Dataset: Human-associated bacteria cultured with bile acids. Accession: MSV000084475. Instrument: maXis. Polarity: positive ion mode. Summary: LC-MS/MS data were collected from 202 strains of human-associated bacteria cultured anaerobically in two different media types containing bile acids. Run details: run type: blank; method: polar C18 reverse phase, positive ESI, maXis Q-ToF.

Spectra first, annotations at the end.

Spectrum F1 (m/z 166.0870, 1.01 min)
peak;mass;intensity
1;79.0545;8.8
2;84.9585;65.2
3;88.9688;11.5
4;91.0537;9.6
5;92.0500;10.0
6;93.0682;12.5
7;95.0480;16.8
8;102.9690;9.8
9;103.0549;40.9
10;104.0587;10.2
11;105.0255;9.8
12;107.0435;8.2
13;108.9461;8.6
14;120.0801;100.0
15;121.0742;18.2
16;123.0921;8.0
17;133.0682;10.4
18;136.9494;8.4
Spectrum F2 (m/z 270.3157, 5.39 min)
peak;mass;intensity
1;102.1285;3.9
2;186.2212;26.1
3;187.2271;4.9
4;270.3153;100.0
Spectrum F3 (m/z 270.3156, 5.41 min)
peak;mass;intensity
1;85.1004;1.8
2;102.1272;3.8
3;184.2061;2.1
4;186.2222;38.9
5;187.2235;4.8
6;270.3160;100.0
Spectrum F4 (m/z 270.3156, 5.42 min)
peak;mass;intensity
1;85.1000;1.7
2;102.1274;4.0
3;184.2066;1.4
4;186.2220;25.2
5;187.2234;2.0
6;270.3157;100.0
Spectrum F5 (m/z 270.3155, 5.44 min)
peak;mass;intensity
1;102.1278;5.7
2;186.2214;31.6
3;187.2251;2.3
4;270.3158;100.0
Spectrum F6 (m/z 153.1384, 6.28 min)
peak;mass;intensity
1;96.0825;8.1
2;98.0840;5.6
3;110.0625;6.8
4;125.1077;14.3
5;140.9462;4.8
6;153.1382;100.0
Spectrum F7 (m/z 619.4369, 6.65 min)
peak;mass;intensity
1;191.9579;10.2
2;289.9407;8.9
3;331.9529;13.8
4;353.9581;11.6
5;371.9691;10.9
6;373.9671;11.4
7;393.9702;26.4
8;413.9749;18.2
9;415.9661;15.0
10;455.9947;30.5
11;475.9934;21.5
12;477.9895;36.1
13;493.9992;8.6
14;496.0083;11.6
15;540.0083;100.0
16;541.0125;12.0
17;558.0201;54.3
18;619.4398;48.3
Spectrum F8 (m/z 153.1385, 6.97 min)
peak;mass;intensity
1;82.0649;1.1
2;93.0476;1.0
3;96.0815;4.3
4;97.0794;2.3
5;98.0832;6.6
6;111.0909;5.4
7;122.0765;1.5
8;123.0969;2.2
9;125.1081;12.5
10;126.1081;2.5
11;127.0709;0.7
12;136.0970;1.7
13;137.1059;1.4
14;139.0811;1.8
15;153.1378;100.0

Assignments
F1 (166.0870): Ion C9H12NO2+, likely [M+H]+ of C9H11NO2; structure open.
F2 (270.3157): The ion is C18H40N+. Class: Organonitrogen compounds.
F3 (270.3156): The ion is C18H40N+.
F4 (270.3156): The ion is C18H40N+.
F5 (270.3155): The ion is C18H40N+. Class: Organonitrogen compounds.
F6 (153.1384): The ion is C9H17N2+.
F7 (619.4369): Unassigned.
F8 (153.1385): The ion is C9H17N2+. Class: Azepanes.
